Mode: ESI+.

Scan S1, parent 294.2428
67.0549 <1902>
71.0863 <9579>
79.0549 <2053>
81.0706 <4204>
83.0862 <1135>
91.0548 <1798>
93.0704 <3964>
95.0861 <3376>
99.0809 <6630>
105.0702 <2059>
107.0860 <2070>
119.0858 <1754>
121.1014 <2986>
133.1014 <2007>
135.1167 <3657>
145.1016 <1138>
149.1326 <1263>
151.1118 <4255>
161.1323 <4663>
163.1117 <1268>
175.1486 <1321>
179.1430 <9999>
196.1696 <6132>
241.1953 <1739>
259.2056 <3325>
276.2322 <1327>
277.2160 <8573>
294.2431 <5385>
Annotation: Ion formula C18H32NO2+; adduct and structure open. Estimated probability 0.99.
Assigned peaks: m/z 67.0549 C5H7+; m/z 71.0863 C5H11+; m/z 79.0549 C6H7+; m/z 81.0706 C6H9+; m/z 83.0862 C6H11+; m/z 91.0548 C7H7+; m/z 93.0704 C7H9+; m/z 95.0861 C7H11+; m/z 99.0809 C6H11O+; m/z 105.0702 C8H9+; m/z 107.0860 C8H11+; m/z 119.0858 C9H11+; m/z 121.1014 C9H13+; m/z 133.1014 C10H13+; m/z 135.1167 C10H15+; m/z 145.1016 C11H13+; m/z 149.1326 C11H17+; m/z 151.1118 C10H15O+; m/z 161.1323 C12H17+; m/z 163.1117 C11H15O+; m/z 175.1486 C13H19+; m/z 179.1430 C12H19O+; m/z 196.1696 C12H22NO+; m/z 241.1953 C18H25+; m/z 259.2056 C18H27O+; m/z 276.2322 C18H30NO+; m/z 277.2160 C18H29O2+; m/z 294.2431 C18H32NO2+ (precursor)

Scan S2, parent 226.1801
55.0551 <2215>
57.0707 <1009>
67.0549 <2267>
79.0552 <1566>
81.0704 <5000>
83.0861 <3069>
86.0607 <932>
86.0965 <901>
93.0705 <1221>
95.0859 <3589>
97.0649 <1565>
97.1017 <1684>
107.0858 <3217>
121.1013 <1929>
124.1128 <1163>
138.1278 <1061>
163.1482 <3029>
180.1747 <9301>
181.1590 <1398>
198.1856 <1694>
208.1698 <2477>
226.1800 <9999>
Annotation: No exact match. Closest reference: FA 13:1;O2 ([M+H-H2O]+ 227.1642), shifted by -0.9840 (+HN -O). That gives C13H24NO2+. The formula is firmer than the structure. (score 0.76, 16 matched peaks).
Assigned peaks: m/z 55.0551 C4H7+; m/z 57.0707 C4H9+; m/z 67.0549 C5H7+; m/z 79.0552 C6H7+; m/z 81.0704 C6H9+; m/z 83.0861 C6H11+; m/z 93.0705 C7H9+; m/z 95.0859 C7H11+; m/z 97.0649 C6H9O+; m/z 97.1017 C7H13+; m/z 107.0858 C8H11+; m/z 121.1013 C9H13+; m/z 124.1128 C8H14N+; m/z 138.1278 C9H16N+; m/z 163.1482 C12H19+; m/z 180.1747 C12H22N+; m/z 181.1590 C12H21O+; m/z 226.1800 C13H24NO2+ (precursor)

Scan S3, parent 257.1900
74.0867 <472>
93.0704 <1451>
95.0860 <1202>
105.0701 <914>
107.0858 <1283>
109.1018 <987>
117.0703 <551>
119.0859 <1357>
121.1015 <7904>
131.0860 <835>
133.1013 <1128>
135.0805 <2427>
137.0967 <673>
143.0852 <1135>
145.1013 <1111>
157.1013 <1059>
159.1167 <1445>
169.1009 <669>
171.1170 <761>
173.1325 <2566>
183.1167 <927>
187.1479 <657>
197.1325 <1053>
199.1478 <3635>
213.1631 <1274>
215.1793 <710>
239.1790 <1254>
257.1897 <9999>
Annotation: Ion formula C18H25O+; adduct and structure open. Likely class: Prenol lipids. Estimated probability 1.00.
Assigned peaks: m/z 93.0704 C7H9+; m/z 95.0860 C7H11+; m/z 105.0701 C8H9+; m/z 107.0858 C8H11+; m/z 109.1018 C8H13+; m/z 117.0703 C9H9+; m/z 119.0859 C9H11+; m/z 121.1015 C9H13+; m/z 131.0860 C10H11+; m/z 133.1013 C10H13+; m/z 135.0805 C9H11O+; m/z 137.0967 C9H13O+; m/z 143.0852 C11H11+; m/z 145.1013 C11H13+; m/z 157.1013 C12H13+; m/z 159.1167 C12H15+; m/z 169.1009 C13H13+; m/z 171.1170 C13H15+; m/z 173.1325 C13H17+; m/z 183.1167 C14H15+; m/z 187.1479 C14H19+; m/z 197.1325 C15H17+; m/z 199.1478 C15H19+; m/z 215.1793 C16H23+; m/z 239.1790 C18H23+; m/z 257.1897 C18H25O+ (precursor)

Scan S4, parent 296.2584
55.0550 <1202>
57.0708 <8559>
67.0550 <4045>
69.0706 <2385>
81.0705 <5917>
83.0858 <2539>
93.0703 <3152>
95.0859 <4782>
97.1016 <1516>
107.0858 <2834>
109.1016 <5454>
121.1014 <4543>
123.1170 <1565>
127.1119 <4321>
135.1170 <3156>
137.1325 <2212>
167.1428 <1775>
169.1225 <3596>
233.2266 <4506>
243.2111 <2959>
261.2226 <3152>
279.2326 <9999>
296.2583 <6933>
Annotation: Ion formula C18H34NO2+; adduct and structure open. Estimated probability 0.99.
Assigned peaks: m/z 55.0550 C4H7+; m/z 57.0708 C4H9+; m/z 67.0550 C5H7+; m/z 69.0706 C5H9+; m/z 81.0705 C6H9+; m/z 83.0858 C6H11+; m/z 93.0703 C7H9+; m/z 95.0859 C7H11+; m/z 97.1016 C7H13+; m/z 107.0858 C8H11+; m/z 109.1016 C8H13+; m/z 121.1014 C9H13+; m/z 123.1170 C9H15+; m/z 127.1119 C8H15O+; m/z 135.1170 C10H15+; m/z 137.1325 C10H17+; m/z 167.1428 C11H19O+; m/z 169.1225 C10H17O2+; m/z 233.2266 C17H29+; m/z 243.2111 C18H27+; m/z 261.2226 C18H29O+; m/z 279.2326 C18H31O2+; m/z 296.2583 C18H34NO2+ (precursor)

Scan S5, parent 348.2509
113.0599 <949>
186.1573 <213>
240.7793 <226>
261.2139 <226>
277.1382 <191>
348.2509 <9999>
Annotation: Ion formula C19H35NNaO3+; adduct and structure open. Another ion of the same compound would help confirm this. Estimated probability 0.96.
Assigned peaks: m/z 113.0599 C6H9O2+; m/z 348.2509 C19H35NNaO3+ (precursor)

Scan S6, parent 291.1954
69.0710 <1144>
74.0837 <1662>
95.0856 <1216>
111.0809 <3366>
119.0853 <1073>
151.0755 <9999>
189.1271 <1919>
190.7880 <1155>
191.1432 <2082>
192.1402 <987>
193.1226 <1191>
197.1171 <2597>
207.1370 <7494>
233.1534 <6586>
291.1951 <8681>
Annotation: Ion formula C18H27O3+; adduct and structure open. Estimated probability 0.99.
Assigned peaks: m/z 69.0710 C5H9+; m/z 95.0856 C7H11+; m/z 111.0809 C7H11O+; m/z 119.0853 C9H11+; m/z 151.0755 C9H11O2+; m/z 189.1271 C13H17O+; m/z 191.1432 C13H19O+; m/z 193.1226 C12H17O2+; m/z 197.1171 C11H17O3+; m/z 233.1534 C15H21O2+; m/z 291.1951 C18H27O3+ (precursor)

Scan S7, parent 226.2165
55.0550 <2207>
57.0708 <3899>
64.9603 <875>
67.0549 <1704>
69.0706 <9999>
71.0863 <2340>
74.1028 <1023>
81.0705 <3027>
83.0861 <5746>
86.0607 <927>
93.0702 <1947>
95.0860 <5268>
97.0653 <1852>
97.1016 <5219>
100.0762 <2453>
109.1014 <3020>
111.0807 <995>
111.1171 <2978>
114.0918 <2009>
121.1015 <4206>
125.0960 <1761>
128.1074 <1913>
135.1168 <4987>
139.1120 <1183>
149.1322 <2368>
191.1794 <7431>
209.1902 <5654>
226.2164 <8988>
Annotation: Ion formula C14H28NO+; adduct and structure open. Likely class: Fatty Acyls. Estimated probability 1.00.
Assigned peaks: m/z 55.0550 C4H7+; m/z 57.0708 C4H9+; m/z 67.0549 C5H7+; m/z 69.0706 C5H9+; m/z 71.0863 C5H11+; m/z 81.0705 C6H9+; m/z 83.0861 C6H11+; m/z 86.0607 C4H8NO+; m/z 93.0702 C7H9+; m/z 95.0860 C7H11+; m/z 97.0653 C6H9O+; m/z 97.1016 C7H13+; m/z 100.0762 C5H10NO+; m/z 109.1014 C8H13+; m/z 111.0807 C7H11O+; m/z 111.1171 C8H15+; m/z 114.0918 C6H12NO+; m/z 121.1015 C9H13+; m/z 125.0960 C8H13O+; m/z 128.1074 C7H14NO+; m/z 139.1120 C9H15O+; m/z 149.1322 C11H17+; m/z 191.1794 C14H23+; m/z 209.1902 C14H25O+; m/z 226.2164 C14H28NO+ (precursor)

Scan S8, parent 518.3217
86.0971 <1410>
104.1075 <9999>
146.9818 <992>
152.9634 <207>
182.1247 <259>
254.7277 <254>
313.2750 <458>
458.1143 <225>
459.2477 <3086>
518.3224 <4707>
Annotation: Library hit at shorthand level: LPC 16:0 | C24H50NO7P | [M+Na]+. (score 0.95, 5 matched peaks).
Assigned peaks: m/z 86.0971 C5H12N+; m/z 104.1075 C5H14NO+; m/z 146.9818 C2H5NaO4P+; m/z 313.2750 C19H37O3+; m/z 518.3224 C24H50NNaO7P+ (precursor)

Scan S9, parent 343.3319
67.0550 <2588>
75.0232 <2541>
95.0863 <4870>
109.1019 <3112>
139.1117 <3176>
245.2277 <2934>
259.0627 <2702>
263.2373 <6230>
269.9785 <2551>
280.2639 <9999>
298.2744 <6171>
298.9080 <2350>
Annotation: Best ion formula, uncertain: C20H43N2O2+. Estimated probability 0.90.
Assigned peaks: m/z 67.0550 C5H7+; m/z 95.0863 C7H11+; m/z 109.1019 C8H13+; m/z 139.1117 C9H15O+; m/z 280.2639 C18H34NO+; m/z 298.2744 C18H36NO2+

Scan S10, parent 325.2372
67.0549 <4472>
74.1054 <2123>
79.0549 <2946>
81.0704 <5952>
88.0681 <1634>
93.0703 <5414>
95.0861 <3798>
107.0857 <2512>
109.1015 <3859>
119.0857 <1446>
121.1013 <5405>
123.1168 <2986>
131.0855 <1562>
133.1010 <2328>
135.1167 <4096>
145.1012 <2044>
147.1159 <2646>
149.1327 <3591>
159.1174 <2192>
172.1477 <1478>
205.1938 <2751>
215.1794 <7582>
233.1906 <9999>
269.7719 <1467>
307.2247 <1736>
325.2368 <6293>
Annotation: Ion formula C19H33O4+; adduct and structure open. Estimated probability 1.00.
Assigned peaks: m/z 67.0549 C5H7+; m/z 79.0549 C6H7+; m/z 81.0704 C6H9+; m/z 93.0703 C7H9+; m/z 95.0861 C7H11+; m/z 107.0857 C8H11+; m/z 109.1015 C8H13+; m/z 119.0857 C9H11+; m/z 121.1013 C9H13+; m/z 123.1168 C9H15+; m/z 131.0855 C10H11+; m/z 133.1010 C10H13+; m/z 135.1167 C10H15+; m/z 145.1012 C11H13+; m/z 149.1327 C11H17+; m/z 159.1174 C12H15+; m/z 215.1794 C16H23+; m/z 233.1906 C16H25O+; m/z 325.2368 C19H33O4+ (precursor)

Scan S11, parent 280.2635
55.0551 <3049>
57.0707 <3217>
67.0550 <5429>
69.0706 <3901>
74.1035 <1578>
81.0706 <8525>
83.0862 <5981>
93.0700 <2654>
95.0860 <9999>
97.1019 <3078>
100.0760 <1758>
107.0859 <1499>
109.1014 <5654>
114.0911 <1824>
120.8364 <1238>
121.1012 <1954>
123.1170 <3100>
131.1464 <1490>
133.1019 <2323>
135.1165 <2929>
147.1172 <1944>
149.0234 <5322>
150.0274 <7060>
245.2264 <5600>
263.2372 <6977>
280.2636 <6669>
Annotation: Ion formula C18H34NO+; adduct and structure open. Estimated probability 0.98.
Assigned peaks: m/z 55.0551 C4H7+; m/z 57.0707 C4H9+; m/z 67.0550 C5H7+; m/z 69.0706 C5H9+; m/z 81.0706 C6H9+; m/z 83.0862 C6H11+; m/z 93.0700 C7H9+; m/z 95.0860 C7H11+; m/z 97.1019 C7H13+; m/z 100.0760 C5H10NO+; m/z 107.0859 C8H11+; m/z 109.1014 C8H13+; m/z 114.0911 C6H12NO+; m/z 121.1012 C9H13+; m/z 123.1170 C9H15+; m/z 133.1019 C10H13+; m/z 135.1165 C10H15+; m/z 147.1172 C11H15+; m/z 245.2264 C18H29+; m/z 263.2372 C18H31O+; m/z 280.2636 C18H34NO+ (precursor)

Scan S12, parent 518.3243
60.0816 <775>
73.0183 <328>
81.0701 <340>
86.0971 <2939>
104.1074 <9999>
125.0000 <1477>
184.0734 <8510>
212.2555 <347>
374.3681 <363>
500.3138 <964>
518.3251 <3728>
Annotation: Fragments are those of a lysophosphatidylcholine. Mass fits LPC 18:3, C26H48NO7P, as [M+H]+.
Assigned peaks: m/z 60.0816 C3H10N+; m/z 86.0971 C5H12N+; m/z 104.1074 C5H14NO+; m/z 125.0000 C2H6O4P+; m/z 184.0734 C5H15NO4P+; m/z 500.3138 C26H47NO6P+; m/z 518.3251 C26H49NO7P+ (precursor)

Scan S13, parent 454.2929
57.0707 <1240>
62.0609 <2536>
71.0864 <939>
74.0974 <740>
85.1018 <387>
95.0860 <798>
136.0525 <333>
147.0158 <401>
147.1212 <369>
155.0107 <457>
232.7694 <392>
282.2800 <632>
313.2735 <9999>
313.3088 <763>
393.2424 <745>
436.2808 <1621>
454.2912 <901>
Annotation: lysophosphatidylethanolamine; LPE 16:0; C21H44NO7P; [M+H]+.
Assigned peaks: m/z 57.0707 C4H9+; m/z 62.0609 C2H8NO+; m/z 71.0864 C5H11+; m/z 74.0974 C4H12N+; m/z 95.0860 C7H11+; m/z 155.0107 C3H8O5P+; m/z 282.2800 C18H36NO+; m/z 454.2912 C21H45NO7P+ (precursor)

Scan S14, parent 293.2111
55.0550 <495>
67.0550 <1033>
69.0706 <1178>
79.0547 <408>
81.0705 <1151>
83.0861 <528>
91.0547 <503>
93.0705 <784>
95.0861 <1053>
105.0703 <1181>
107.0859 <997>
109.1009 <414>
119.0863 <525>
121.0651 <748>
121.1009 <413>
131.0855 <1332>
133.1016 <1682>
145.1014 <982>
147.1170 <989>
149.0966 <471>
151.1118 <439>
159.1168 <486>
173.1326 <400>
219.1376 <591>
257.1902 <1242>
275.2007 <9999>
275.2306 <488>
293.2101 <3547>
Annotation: Ion C18H29O3+, likely [M+H]+ of C18H28O3; structure open. Estimated probability 0.82.
Assigned peaks: m/z 55.0550 C4H7+; m/z 67.0550 C5H7+; m/z 69.0706 C5H9+; m/z 79.0547 C6H7+; m/z 81.0705 C6H9+; m/z 83.0861 C6H11+; m/z 91.0547 C7H7+; m/z 93.0705 C7H9+; m/z 95.0861 C7H11+; m/z 105.0703 C8H9+; m/z 107.0859 C8H11+; m/z 109.1009 C8H13+; m/z 119.0863 C9H11+; m/z 121.0651 C8H9O+; m/z 121.1009 C9H13+; m/z 131.0855 C10H11+; m/z 133.1016 C10H13+; m/z 145.1014 C11H13+; m/z 147.1170 C11H15+; m/z 149.0966 C10H13O+; m/z 151.1118 C10H15O+; m/z 159.1168 C12H15+; m/z 173.1326 C13H17+; m/z 219.1376 C14H19O2+; m/z 257.1902 C18H25O+; m/z 275.2007 C18H27O2+; m/z 293.2101 C18H29O3+ (precursor)
Chance of each structure for C18H28O3 [M+H]+: 10-OPDA, CCC=CCC1C=CC(=O)C1CCCCCCCC(=O)O 0.11; 8-[3-oxo-2-[(E)-pent-2-enyl]cyclopenten-1-yl]octanoic acid, CCC=CCC1=C(CCCCCCCC(=O)O)CCC1=O 0.11; something else 0.78

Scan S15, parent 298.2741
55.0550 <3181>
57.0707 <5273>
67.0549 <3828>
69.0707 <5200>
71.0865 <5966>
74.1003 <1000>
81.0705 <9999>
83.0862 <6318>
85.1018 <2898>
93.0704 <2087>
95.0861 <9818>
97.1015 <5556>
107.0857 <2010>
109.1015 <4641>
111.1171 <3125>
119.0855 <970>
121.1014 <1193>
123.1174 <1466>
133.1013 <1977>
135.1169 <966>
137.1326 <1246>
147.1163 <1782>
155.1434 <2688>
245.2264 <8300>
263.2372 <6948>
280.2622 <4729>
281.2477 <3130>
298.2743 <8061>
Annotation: Ion formula C18H36NO2+; adduct and structure open. Estimated probability 1.00.
Assigned peaks: m/z 55.0550 C4H7+; m/z 57.0707 C4H9+; m/z 67.0549 C5H7+; m/z 69.0707 C5H9+; m/z 71.0865 C5H11+; m/z 81.0705 C6H9+; m/z 83.0862 C6H11+; m/z 85.1018 C6H13+; m/z 93.0704 C7H9+; m/z 95.0861 C7H11+; m/z 97.1015 C7H13+; m/z 107.0857 C8H11+; m/z 109.1015 C8H13+; m/z 111.1171 C8H15+; m/z 119.0855 C9H11+; m/z 121.1014 C9H13+; m/z 123.1174 C9H15+; m/z 133.1013 C10H13+; m/z 135.1169 C10H15+; m/z 137.1326 C10H17+; m/z 147.1163 C11H15+; m/z 155.1434 C10H19O+; m/z 245.2264 C18H29+; m/z 263.2372 C18H31O+; m/z 281.2477 C18H33O2+; m/z 298.2743 C18H36NO2+ (precursor)

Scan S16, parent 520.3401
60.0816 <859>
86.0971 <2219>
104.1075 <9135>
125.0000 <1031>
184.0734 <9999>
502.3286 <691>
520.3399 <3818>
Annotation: [M+H]+ of LPC 18:2, C26H50NO7P (rule-based lipid annotation).
Assigned peaks: m/z 60.0816 C3H10N+; m/z 86.0971 C5H12N+; m/z 104.1075 C5H14NO+; m/z 125.0000 C2H6O4P+; m/z 184.0734 C5H15NO4P+; m/z 520.3399 C26H51NO7P+ (precursor)

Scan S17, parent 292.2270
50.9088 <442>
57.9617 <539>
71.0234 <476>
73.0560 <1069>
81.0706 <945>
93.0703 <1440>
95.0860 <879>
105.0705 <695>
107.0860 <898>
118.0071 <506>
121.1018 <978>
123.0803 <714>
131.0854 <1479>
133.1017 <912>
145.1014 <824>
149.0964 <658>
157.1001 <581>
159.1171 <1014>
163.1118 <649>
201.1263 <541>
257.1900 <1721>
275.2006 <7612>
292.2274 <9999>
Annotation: Ion formula C18H30NO2+; adduct and structure open. Estimated probability 0.97.
Assigned peaks: m/z 81.0706 C6H9+; m/z 93.0703 C7H9+; m/z 95.0860 C7H11+; m/z 105.0705 C8H9+; m/z 107.0860 C8H11+; m/z 121.1018 C9H13+; m/z 123.0803 C8H11O+; m/z 131.0854 C10H11+; m/z 133.1017 C10H13+; m/z 145.1014 C11H13+; m/z 149.0964 C10H13O+; m/z 159.1171 C12H15+; m/z 163.1118 C11H15O+; m/z 257.1900 C18H25O+; m/z 275.2006 C18H27O2+; m/z 292.2274 C18H30NO2+ (precursor)

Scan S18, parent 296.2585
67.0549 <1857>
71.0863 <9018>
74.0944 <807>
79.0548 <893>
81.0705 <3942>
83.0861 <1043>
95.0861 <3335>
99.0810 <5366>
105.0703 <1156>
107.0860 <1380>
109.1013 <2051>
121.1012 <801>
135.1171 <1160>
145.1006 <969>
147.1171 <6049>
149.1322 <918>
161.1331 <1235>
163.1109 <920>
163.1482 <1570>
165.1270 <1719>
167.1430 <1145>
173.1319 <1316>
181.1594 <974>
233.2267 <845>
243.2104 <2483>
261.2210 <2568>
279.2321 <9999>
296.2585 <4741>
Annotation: Ion formula C18H34NO2+; adduct and structure open. Estimated probability 0.99.
Assigned peaks: m/z 67.0549 C5H7+; m/z 71.0863 C5H11+; m/z 79.0548 C6H7+; m/z 81.0705 C6H9+; m/z 83.0861 C6H11+; m/z 95.0861 C7H11+; m/z 99.0810 C6H11O+; m/z 105.0703 C8H9+; m/z 107.0860 C8H11+; m/z 109.1013 C8H13+; m/z 121.1012 C9H13+; m/z 135.1171 C10H15+; m/z 145.1006 C11H13+; m/z 147.1171 C11H15+; m/z 149.1322 C11H17+; m/z 161.1331 C12H17+; m/z 163.1482 C12H19+; m/z 165.1270 C11H17O+; m/z 167.1430 C11H19O+; m/z 181.1594 C12H21O+; m/z 233.2267 C17H29+; m/z 243.2104 C18H27+; m/z 261.2210 C18H29O+; m/z 279.2321 C18H31O2+; m/z 296.2585 C18H34NO2+ (precursor)

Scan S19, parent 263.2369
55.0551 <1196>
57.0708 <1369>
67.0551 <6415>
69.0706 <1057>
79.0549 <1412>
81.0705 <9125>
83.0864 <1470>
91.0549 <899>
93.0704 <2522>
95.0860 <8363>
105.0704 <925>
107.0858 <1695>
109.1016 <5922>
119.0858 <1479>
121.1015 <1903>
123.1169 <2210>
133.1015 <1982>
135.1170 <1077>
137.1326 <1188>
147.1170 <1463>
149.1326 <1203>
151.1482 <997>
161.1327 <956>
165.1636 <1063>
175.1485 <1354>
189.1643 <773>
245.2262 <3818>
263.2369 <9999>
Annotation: Ion formula C18H31O+; adduct and structure open. Likely class: Fatty Acyls. Estimated probability 1.00.
Assigned peaks: m/z 55.0551 C4H7+; m/z 57.0708 C4H9+; m/z 67.0551 C5H7+; m/z 69.0706 C5H9+; m/z 79.0549 C6H7+; m/z 81.0705 C6H9+; m/z 83.0864 C6H11+; m/z 91.0549 C7H7+; m/z 93.0704 C7H9+; m/z 95.0860 C7H11+; m/z 105.0704 C8H9+; m/z 107.0858 C8H11+; m/z 109.1016 C8H13+; m/z 119.0858 C9H11+; m/z 121.1015 C9H13+; m/z 123.1169 C9H15+; m/z 133.1015 C10H13+; m/z 135.1170 C10H15+; m/z 137.1326 C10H17+; m/z 147.1170 C11H15+; m/z 149.1326 C11H17+; m/z 151.1482 C11H19+; m/z 161.1327 C12H17+; m/z 165.1636 C12H21+; m/z 175.1485 C13H19+; m/z 189.1643 C14H21+; m/z 245.2262 C18H29+; m/z 263.2369 C18H31O+ (precursor)

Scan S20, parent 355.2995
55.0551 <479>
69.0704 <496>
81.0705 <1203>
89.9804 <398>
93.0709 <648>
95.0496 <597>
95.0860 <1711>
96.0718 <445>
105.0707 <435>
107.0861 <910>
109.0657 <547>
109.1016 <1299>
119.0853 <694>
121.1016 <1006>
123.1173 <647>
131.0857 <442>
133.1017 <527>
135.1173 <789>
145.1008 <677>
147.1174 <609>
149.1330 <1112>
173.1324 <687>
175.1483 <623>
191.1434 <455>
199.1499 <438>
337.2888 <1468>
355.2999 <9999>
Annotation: Ion formula C25H39O+; adduct and structure open. Estimated probability 0.98.
Assigned peaks: m/z 55.0551 C4H7+; m/z 69.0704 C5H9+; m/z 81.0705 C6H9+; m/z 93.0709 C7H9+; m/z 95.0496 C6H7O+; m/z 95.0860 C7H11+; m/z 105.0707 C8H9+; m/z 107.0861 C8H11+; m/z 109.0657 C7H9O+; m/z 109.1016 C8H13+; m/z 119.0853 C9H11+; m/z 121.1016 C9H13+; m/z 123.1173 C9H15+; m/z 131.0857 C10H11+; m/z 133.1017 C10H13+; m/z 135.1173 C10H15+; m/z 145.1008 C11H13+; m/z 147.1174 C11H15+; m/z 149.1330 C11H17+; m/z 173.1324 C13H17+; m/z 175.1483 C13H19+; m/z 191.1434 C13H19O+; m/z 355.2999 C25H39O+ (precursor)

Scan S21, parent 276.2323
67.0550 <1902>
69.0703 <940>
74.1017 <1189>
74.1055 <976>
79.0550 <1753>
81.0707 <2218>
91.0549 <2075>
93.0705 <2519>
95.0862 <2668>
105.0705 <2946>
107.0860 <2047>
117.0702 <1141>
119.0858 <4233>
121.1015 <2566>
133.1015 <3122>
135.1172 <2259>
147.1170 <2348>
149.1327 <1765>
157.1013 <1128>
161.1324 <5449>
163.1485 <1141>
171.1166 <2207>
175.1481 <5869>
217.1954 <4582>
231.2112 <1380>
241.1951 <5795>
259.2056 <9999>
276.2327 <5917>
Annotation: Ion formula C18H30NO+; adduct and structure open. Estimated probability 0.98.
Assigned peaks: m/z 67.0550 C5H7+; m/z 69.0703 C5H9+; m/z 79.0550 C6H7+; m/z 81.0707 C6H9+; m/z 91.0549 C7H7+; m/z 93.0705 C7H9+; m/z 95.0862 C7H11+; m/z 105.0705 C8H9+; m/z 107.0860 C8H11+; m/z 117.0702 C9H9+; m/z 119.0858 C9H11+; m/z 121.1015 C9H13+; m/z 133.1015 C10H13+; m/z 135.1172 C10H15+; m/z 147.1170 C11H15+; m/z 149.1327 C11H17+; m/z 161.1324 C12H17+; m/z 163.1485 C12H19+; m/z 175.1481 C13H19+; m/z 217.1954 C16H25+; m/z 231.2112 C17H27+; m/z 241.1951 C18H25+; m/z 259.2056 C18H27O+; m/z 276.2327 C18H30NO+ (precursor)

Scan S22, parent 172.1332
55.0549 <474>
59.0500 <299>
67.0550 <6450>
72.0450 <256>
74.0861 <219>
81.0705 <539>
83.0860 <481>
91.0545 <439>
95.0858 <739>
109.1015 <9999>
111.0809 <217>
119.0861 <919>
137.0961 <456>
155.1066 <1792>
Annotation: Ion formula C9H18NO2+; adduct and structure open. Estimated probability 1.00.
Assigned peaks: m/z 55.0549 C4H7+; m/z 67.0550 C5H7+; m/z 81.0705 C6H9+; m/z 83.0860 C6H11+; m/z 91.0545 C7H7+; m/z 95.0858 C7H11+; m/z 109.1015 C8H13+; m/z 119.0861 C9H11+; m/z 137.0961 C9H13O+; m/z 155.1066 C9H15O2+
